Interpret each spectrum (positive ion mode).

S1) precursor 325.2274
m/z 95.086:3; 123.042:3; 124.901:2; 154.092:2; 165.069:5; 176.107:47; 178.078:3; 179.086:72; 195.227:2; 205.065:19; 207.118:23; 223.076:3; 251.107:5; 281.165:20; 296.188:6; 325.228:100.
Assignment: Composition C21H29N2O+; not identified further.
Peak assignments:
- m/z 325.228 precursor
- m/z 281.165 C18H21N2O+ loss of C3H8
- m/z 207.118 C16H15+
- m/z 179.086 C14H11+
- m/z 176.107 C11H14NO+
- m/z 165.069 C13H9+
- m/z 95.086 C7H11+

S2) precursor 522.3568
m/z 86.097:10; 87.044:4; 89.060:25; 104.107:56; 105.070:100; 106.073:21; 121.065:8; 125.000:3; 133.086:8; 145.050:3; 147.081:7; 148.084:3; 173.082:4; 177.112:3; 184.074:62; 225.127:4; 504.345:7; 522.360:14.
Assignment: LPC 18:1, C26H52NO7P, [M+H]+; lysophosphatidylcholine by its class-specific fragments.
Peak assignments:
- m/z 522.360 precursor
- m/z 504.345 C26H51NO6P+ loss of H2O
- m/z 225.127 C16H17O+
- m/z 184.074 C5H15NO4P+
- m/z 173.082 C8H13O4+
- m/z 147.081 C10H11O+
- m/z 121.065 C8H9O+
- m/z 105.070 C8H9+
- m/z 104.107 C5H14NO+
- m/z 87.044 C4H7O2+
- m/z 86.097 C5H12N+

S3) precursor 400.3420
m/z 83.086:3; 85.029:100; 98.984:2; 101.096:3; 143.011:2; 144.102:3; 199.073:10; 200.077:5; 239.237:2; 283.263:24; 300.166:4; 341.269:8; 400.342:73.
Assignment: acylcarnitine; CAR 16:0; C23H45NO4; [M+H]+.
Peak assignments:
- m/z 400.342 precursor
- m/z 341.269 C20H37O4+ loss of C3H9N
- m/z 283.263 C18H35O2+
- m/z 85.029 C4H5O2+

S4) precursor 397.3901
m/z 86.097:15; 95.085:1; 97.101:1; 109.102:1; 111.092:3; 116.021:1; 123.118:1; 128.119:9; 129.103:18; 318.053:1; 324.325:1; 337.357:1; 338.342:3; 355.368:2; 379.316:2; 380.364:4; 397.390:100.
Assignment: C23H49N4O+; most likely C23H48N4O as [M+H]+. No structure assigned. Likely class: Fatty Acyls.
Ranked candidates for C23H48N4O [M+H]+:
- CCCCCCCCCCCCCCCCC(=O)NCCCCCN=C(N)N (in silico) 19%
- other 81%
Peak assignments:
- m/z 397.390 precursor
- m/z 380.364 C23H46N3O+ loss of NH3
- m/z 355.368 C22H47N2O+ loss of CH2N2
- m/z 338.342 C22H44NO+ loss of CH5N3
- m/z 337.357 C22H45N2+ loss of CH4N2O
- m/z 129.103 C6H13N2O+
- m/z 128.119 C6H14N3+
- m/z 123.118 C9H15+
- m/z 111.092 C6H11N2+
- m/z 109.102 C8H13+
- m/z 97.101 C7H13+
- m/z 95.085 C7H11+
- m/z 86.097 C5H12N+

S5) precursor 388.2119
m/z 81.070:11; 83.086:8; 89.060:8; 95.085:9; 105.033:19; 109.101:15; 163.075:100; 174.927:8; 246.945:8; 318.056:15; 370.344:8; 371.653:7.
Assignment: Composition C22H30NO5+; not identified further.
Peak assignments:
- m/z 163.075 C10H11O2+
- m/z 109.101 C8H13+
- m/z 105.033 C7H5O+
- m/z 95.085 C7H11+
- m/z 83.086 C6H11+
- m/z 81.070 C6H9+

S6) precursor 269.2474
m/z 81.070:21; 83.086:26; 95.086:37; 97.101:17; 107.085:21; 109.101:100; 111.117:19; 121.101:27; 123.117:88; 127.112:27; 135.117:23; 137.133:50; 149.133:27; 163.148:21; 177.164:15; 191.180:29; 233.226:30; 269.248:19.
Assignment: C17H33O2+; most likely C17H32O2 as [M+H]+. No structure assigned.
Peak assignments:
- m/z 269.248 precursor
- m/z 233.226 C17H29+ loss of 2 H2O
- m/z 191.180 C14H23+ loss of C3H10O2
- m/z 137.133 C10H17+
- m/z 135.117 C10H15+
- m/z 127.112 C8H15O+
- m/z 123.117 C9H15+
- m/z 121.101 C9H13+
- m/z 111.117 C8H15+
- m/z 109.101 C8H13+
- m/z 107.085 C8H11+
- m/z 97.101 C7H13+
- m/z 95.086 C7H11+
- m/z 83.086 C6H11+
- m/z 81.070 C6H9+

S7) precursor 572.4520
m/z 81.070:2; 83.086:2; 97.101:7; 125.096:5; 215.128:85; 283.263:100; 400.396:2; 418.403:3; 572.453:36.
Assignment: Tentative composition C32H62NO7+.
Peak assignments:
- m/z 572.453 precursor
- m/z 283.263 C18H35O2+
- m/z 215.128 C11H19O4+
- m/z 125.096 C8H13O+
- m/z 97.101 C7H13+

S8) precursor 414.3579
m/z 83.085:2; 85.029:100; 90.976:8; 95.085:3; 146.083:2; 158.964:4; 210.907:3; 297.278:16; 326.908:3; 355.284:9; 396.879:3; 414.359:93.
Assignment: Composition C24H48NO4+; not identified further.
Peak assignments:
- m/z 414.359 precursor
- m/z 355.284 C21H39O4+ loss of C3H9N
- m/z 85.029 C4H5O2+

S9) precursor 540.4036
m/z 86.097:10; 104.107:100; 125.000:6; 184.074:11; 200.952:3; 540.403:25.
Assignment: Composition C27H59NO7P+; not identified further.
Peak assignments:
- m/z 540.403 precursor
- m/z 184.074 C5H15NO4P+
- m/z 125.000 C2H6O4P+
- m/z 104.107 C5H14NO+
- m/z 86.097 C5H12N+

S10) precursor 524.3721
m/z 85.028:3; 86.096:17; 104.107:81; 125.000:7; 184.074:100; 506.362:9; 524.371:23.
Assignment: LPC 18:0, C26H54NO7P, [M+H]+; lysophosphatidylcholine by its class-specific fragments.
Peak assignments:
- m/z 524.371 precursor
- m/z 506.362 C26H53NO6P+ loss of H2O
- m/z 184.074 C5H15NO4P+
- m/z 125.000 C2H6O4P+
- m/z 104.107 C5H14NO+
- m/z 86.096 C5H12N+

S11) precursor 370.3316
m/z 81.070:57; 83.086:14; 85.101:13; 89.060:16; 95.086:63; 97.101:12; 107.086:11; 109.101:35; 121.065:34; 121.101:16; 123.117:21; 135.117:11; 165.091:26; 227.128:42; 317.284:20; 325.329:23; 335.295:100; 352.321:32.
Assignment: Composition C22H44NO3+; not identified further.
Peak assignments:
- m/z 352.321 C22H42NO2+ loss of H2O
- m/z 335.295 C22H39O2+ loss of H2O + NH3
- m/z 317.284 C22H37O+ loss of 2 H2O + NH3
- m/z 165.091 C10H13O2+
- m/z 135.117 C10H15+
- m/z 123.117 C9H15+
- m/z 121.101 C9H13+
- m/z 121.065 C8H9O+
- m/z 109.101 C8H13+
- m/z 107.086 C8H11+
- m/z 97.101 C7H13+
- m/z 95.086 C7H11+
- m/z 85.101 C6H13+
- m/z 83.086 C6H11+
- m/z 81.070 C6H9+

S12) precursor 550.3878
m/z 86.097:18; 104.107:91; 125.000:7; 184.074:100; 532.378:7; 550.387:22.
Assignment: [M+H]+ of LPC 20:1, C28H56NO7P (rule-based lipid annotation).
Peak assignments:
- m/z 550.387 precursor
- m/z 532.378 C28H55NO6P+ loss of H2O
- m/z 184.074 C5H15NO4P+
- m/z 125.000 C2H6O4P+
- m/z 104.107 C5H14NO+
- m/z 86.097 C5H12N+

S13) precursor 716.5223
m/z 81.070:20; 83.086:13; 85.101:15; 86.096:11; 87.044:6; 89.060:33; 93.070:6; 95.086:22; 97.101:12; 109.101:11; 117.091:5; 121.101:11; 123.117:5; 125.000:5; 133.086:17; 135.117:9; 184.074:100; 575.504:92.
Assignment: Composition C39H75NO8P+; not identified further.
Peak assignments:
- m/z 575.504 C37H67O4+
- m/z 184.074 C5H15NO4P+
- m/z 135.117 C10H15+
- m/z 125.000 C2H6O4P+
- m/z 123.117 C9H15+
- m/z 121.101 C9H13+
- m/z 117.091 C6H13O2+
- m/z 109.101 C8H13+
- m/z 97.101 C7H13+
- m/z 95.086 C7H11+
- m/z 93.070 C7H9+
- m/z 87.044 C4H7O2+
- m/z 86.096 C5H12N+
- m/z 85.101 C6H13+
- m/z 83.086 C6H11+
- m/z 81.070 C6H9+

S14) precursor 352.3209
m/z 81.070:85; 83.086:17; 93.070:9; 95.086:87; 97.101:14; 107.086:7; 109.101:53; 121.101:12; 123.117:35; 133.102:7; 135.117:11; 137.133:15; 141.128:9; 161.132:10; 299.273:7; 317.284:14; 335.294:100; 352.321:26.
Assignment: Composition C22H42NO2+; not identified further.
Peak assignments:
- m/z 352.321 precursor
- m/z 335.294 C22H39O2+ loss of NH3
- m/z 317.284 C22H37O+ loss of H2O + NH3
- m/z 299.273 C22H35+ loss of 2 H2O + NH3
- m/z 161.132 C12H17+
- m/z 141.128 C9H17O+
- m/z 137.133 C10H17+
- m/z 135.117 C10H15+
- m/z 133.102 C10H13+
- m/z 123.117 C9H15+
- m/z 121.101 C9H13+
- m/z 109.101 C8H13+
- m/z 107.086 C8H11+
- m/z 97.101 C7H13+
- m/z 95.086 C7H11+
- m/z 93.070 C7H9+
- m/z 83.086 C6H11+
- m/z 81.070 C6H9+

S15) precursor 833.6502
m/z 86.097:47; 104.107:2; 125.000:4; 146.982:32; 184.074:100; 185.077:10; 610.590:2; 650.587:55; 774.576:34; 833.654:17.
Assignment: Composition C47H91N2NaO6P+; not identified further.
Peak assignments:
- m/z 833.654 precursor
- m/z 774.576 C44H82NNaO6P+ loss of C3H9N
- m/z 146.982 C2H5NaO4P+
- m/z 86.097 C5H12N+

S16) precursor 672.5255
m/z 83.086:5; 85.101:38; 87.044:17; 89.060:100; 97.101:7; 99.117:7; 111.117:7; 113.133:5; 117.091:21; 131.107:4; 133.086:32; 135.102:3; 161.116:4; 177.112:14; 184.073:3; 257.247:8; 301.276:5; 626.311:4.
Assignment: C34H74NO11+; most likely C34H70O11 as [M+NH4]+. No structure assigned.
Peak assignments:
- m/z 177.112 C8H17O4+
- m/z 133.086 C6H13O3+
- m/z 131.107 C7H15O2+
- m/z 117.091 C6H13O2+
- m/z 113.133 C8H17+
- m/z 111.117 C8H15+
- m/z 99.117 C7H15+
- m/z 97.101 C7H13+
- m/z 89.060 C4H9O2+
- m/z 87.044 C4H7O2+
- m/z 85.101 C6H13+
- m/z 83.086 C6H11+

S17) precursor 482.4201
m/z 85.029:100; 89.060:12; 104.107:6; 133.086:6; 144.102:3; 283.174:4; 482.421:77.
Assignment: CAR 22:1, C29H55NO4, [M+H]+; acylcarnitine by its class-specific fragments.
Peak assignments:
- m/z 482.421 precursor
- m/z 104.107 C5H14NO+
- m/z 85.029 C4H5O2+

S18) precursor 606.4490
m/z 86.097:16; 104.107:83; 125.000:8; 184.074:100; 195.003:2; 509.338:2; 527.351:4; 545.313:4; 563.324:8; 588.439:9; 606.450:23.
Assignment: Fragments are those of a lysophosphatidylcholine. Mass fits LPC 24:1, C32H64NO7P, as [M+H]+.
Peak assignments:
- m/z 606.450 precursor
- m/z 588.439 C32H63NO6P+ loss of H2O
- m/z 184.074 C5H15NO4P+
- m/z 125.000 C2H6O4P+
- m/z 104.107 C5H14NO+
- m/z 86.097 C5H12N+

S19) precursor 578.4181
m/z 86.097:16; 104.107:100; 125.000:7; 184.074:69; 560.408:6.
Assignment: lysophosphatidylcholine; LPC 22:1; C30H60NO7P; [M+H]+.
Peak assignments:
- m/z 560.408 C30H59NO6P+ loss of H2O
- m/z 184.074 C5H15NO4P+
- m/z 125.000 C2H6O4P+
- m/z 104.107 C5H14NO+
- m/z 86.097 C5H12N+

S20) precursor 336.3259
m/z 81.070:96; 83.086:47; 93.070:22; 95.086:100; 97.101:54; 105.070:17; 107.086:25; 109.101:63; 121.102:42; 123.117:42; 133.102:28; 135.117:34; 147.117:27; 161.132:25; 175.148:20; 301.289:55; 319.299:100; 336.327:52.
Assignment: Composition C22H42NO+; not identified further.
Peak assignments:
- m/z 336.327 precursor
- m/z 319.299 C22H39O+ loss of NH3
- m/z 301.289 C22H37+ loss of H2O + NH3
- m/z 175.148 C13H19+
- m/z 161.132 C12H17+
- m/z 147.117 C11H15+
- m/z 135.117 C10H15+
- m/z 133.102 C10H13+
- m/z 123.117 C9H15+
- m/z 121.102 C9H13+
- m/z 109.101 C8H13+
- m/z 107.086 C8H11+
- m/z 105.070 C8H9+
- m/z 97.101 C7H13+
- m/z 95.086 C7H11+
- m/z 93.070 C7H9+
- m/z 83.086 C6H11+
- m/z 81.070 C6H9+

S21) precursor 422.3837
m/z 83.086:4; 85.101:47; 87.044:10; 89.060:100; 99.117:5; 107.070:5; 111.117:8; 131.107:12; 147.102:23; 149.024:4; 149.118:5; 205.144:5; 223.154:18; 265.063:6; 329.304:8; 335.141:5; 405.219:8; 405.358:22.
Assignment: C23H52NO5+; most likely C23H48O5 as [M+NH4]+. No structure assigned.
Ranked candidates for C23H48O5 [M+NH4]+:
- CCCCCCCCCCCCCOCC(C)OCC(C)OCCOCCO 19%
- other 81%
Peak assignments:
- m/z 405.358 C23H49O5+ loss of NH3
- m/z 223.154 C10H23O5+
- m/z 205.144 C10H21O4+
- m/z 149.118 C7H17O3+
- m/z 147.102 C7H15O3+
- m/z 131.107 C7H15O2+
- m/z 111.117 C8H15+
- m/z 107.070 C4H11O3+
- m/z 99.117 C7H15+
- m/z 87.044 C4H7O2+
- m/z 85.101 C6H13+
- m/z 83.086 C6H11+

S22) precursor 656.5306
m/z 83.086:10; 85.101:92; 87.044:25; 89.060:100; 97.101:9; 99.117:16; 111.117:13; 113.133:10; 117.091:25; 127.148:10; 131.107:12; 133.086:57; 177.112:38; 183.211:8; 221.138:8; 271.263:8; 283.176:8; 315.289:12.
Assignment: Tentative composition C34H74NO10+. Likely class: Organooxygen compounds.
Peak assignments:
- m/z 315.289 C19H39O3+
- m/z 283.176 C12H27O7+
- m/z 271.263 C17H35O2+
- m/z 183.211 C13H27+
- m/z 131.107 C7H15O2+
- m/z 127.148 C9H19+
- m/z 117.091 C6H13O2+
- m/z 113.133 C8H17+
- m/z 111.117 C8H15+
- m/z 99.117 C7H15+
- m/z 97.101 C7H13+
- m/z 87.044 C4H7O2+
- m/z 85.101 C6H13+
- m/z 83.086 C6H11+

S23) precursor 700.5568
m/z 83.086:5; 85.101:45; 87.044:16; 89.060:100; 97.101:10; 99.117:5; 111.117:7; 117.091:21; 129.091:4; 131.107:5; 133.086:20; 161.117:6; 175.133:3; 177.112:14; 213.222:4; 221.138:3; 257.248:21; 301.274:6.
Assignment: C36H78NO11+; most likely C36H74O11 as [M+NH4]+. No structure assigned. Likely class: Organooxygen compounds.
Ranked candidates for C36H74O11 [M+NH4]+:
- CCCCCCCCCCCCCCCCOCCOCCOCCOCCOCCOCCOCCOCCOCCOCCO 50%
- other 50%
Peak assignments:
- m/z 301.274 C18H37O3+
- m/z 257.248 C16H33O2+
- m/z 213.222 C14H29O+
- m/z 177.112 C8H17O4+
- m/z 161.117 C8H17O3+
- m/z 133.086 C6H13O3+
- m/z 131.107 C7H15O2+
- m/z 117.091 C6H13O2+
- m/z 111.117 C8H15+
- m/z 99.117 C7H15+
- m/z 97.101 C7H13+
- m/z 89.060 C4H9O2+
- m/z 87.044 C4H7O2+
- m/z 85.101 C6H13+
- m/z 83.086 C6H11+

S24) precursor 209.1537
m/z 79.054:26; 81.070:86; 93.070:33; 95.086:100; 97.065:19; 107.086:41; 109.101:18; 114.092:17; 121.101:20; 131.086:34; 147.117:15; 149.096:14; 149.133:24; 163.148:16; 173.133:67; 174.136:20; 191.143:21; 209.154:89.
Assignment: Composition C13H21O2+; not identified further.
Peak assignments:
- m/z 209.154 precursor
- m/z 191.143 C13H19O+ loss of H2O
- m/z 173.133 C13H17+ loss of 2 H2O
- m/z 163.148 C12H19+ loss of CH2O2
- m/z 149.133 C11H17+ loss of C2H4O2
- m/z 149.096 C10H13O+ loss of C3H8O
- m/z 147.117 C11H15+ loss of C2H6O2
- m/z 131.086 C10H11+ loss of C3H10O2
- m/z 121.101 C9H13+ loss of C4H8O2
- m/z 109.101 C8H13+
- m/z 107.086 C8H11+
- m/z 97.065 C6H9O+
- m/z 95.086 C7H11+
- m/z 93.070 C7H9+
- m/z 81.070 C6H9+
- m/z 79.054 C6H7+

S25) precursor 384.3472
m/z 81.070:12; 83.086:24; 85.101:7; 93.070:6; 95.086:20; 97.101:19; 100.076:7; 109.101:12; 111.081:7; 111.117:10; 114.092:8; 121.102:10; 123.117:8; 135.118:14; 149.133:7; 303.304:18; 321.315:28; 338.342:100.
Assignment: C23H46NO3+; most likely C23H45NO3 as [M+H]+. No structure assigned.
Ranked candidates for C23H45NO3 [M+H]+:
- 23-amino-23-oxotricosanoic acid, NC(=O)CCCCCCCCCCCCCCCCCCCCCC(=O)O 14%
- other 86%
Peak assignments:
- m/z 338.342 C22H44NO+ loss of CH2O2
- m/z 321.315 C22H41O+ loss of CH5NO2
- m/z 303.304 C22H39+ loss of CH7NO3
- m/z 149.133 C11H17+
- m/z 135.118 C10H15+
- m/z 123.117 C9H15+
- m/z 121.102 C9H13+
- m/z 114.092 C6H12NO+
- m/z 111.117 C8H15+
- m/z 111.081 C7H11O+
- m/z 109.101 C8H13+
- m/z 100.076 C5H10NO+
- m/z 97.101 C7H13+
- m/z 95.086 C7H11+
- m/z 93.070 C7H9+
- m/z 85.101 C6H13+
- m/z 83.086 C6H11+
- m/z 81.070 C6H9+

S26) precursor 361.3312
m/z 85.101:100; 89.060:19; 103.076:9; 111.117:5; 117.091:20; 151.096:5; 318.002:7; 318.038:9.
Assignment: C21H45O4+; most likely C21H44O4 as [M+H]+. No structure assigned.
Ranked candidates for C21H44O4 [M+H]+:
- 2-[2-(2-pentadecoxyethoxy)ethoxy]ethanol, CCCCCCCCCCCCCCCOCCOCCOCCO 16%
- 1-[1-(1-dodecoxypropan-2-yloxy)propan-2-yloxy]propan-2-ol, CCCCCCCCCCCCOCC(C)OCC(C)OCC(C)O 3%
- other 81%
Peak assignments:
- m/z 117.091 C6H13O2+
- m/z 111.117 C8H15+
- m/z 103.076 C5H11O2+
- m/z 85.101 C6H13+

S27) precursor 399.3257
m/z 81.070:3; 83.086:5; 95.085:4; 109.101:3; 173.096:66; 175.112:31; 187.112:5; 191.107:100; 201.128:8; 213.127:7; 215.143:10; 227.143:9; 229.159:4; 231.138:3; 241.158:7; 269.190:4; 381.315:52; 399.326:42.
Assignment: C27H43O2+; most likely C27H42O2 as [M+H]+. No structure assigned.
Ranked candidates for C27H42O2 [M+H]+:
- CC(C)CCCC(C)C1CCC2C3=C(CCC21C)C1(C)CCC(O)CC1=CC3=O 44%
- CC1=C(C=CC2=CCCC3(C)C2CCC3C(C)CCCC(C)C)CC(O)CC1=O 6%
- other 50%
Peak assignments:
- m/z 399.326 precursor
- m/z 381.315 C27H41O+ loss of H2O
- m/z 241.158 C17H21O+
- m/z 229.159 C16H21O+
- m/z 227.143 C16H19O+
- m/z 215.143 C15H19O+
- m/z 213.127 C15H17O+
- m/z 201.128 C14H17O+
- m/z 191.107 C12H15O2+
- m/z 187.112 C13H15O+
- m/z 175.112 C12H15O+
- m/z 173.096 C12H13O+
- m/z 95.085 C7H11+
- m/z 83.086 C6H11+

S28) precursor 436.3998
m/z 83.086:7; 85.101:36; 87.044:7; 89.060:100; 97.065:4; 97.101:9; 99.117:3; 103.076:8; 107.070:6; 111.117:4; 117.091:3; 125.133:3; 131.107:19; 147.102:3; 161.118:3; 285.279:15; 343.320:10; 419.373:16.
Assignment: C24H54NO5+; most likely C24H50O5 as [M+NH4]+. No structure assigned.
Ranked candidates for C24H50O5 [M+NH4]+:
- CCCCCCCCCCCCCCOCC(C)OCC(C)OCCOCCO 32%
- other 68%
Peak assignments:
- m/z 419.373 C24H51O5+ loss of NH3
- m/z 343.320 C21H43O3+ loss of C3H11NO2
- m/z 131.107 C7H15O2+
- m/z 111.117 C8H15+
- m/z 107.070 C4H11O3+
- m/z 103.076 C5H11O2+
- m/z 97.101 C7H13+
- m/z 97.065 C6H9O+
- m/z 87.044 C4H7O2+
- m/z 85.101 C6H13+
- m/z 83.086 C6H11+

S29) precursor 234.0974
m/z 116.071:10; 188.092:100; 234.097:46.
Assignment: C9H16NO6+; most likely C9H15NO6 as [M+H]+. No structure assigned.
Ranked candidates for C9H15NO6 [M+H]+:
- 3-[bis(2-carboxyethyl)amino]propanoic acid, O=C(O)CCN(CCC(=O)O)CCC(=O)O 14%
- 2-[bis(carboxymethyl)amino]-3-methylbutanoic acid, CC(C)C(C(=O)O)N(CC(=O)O)CC(=O)O 4%
- other 82%
Peak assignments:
- m/z 234.097 precursor
- m/z 188.092 C8H14NO4+ loss of CH2O2
- m/z 116.071 C5H10NO2+

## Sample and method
Instrument: Q Exactive
Preparation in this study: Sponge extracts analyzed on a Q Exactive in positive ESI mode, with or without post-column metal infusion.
Material: sponge extract
Method: positive mode, no metal infusion
Study: 06102022 QE pos-mode
Repository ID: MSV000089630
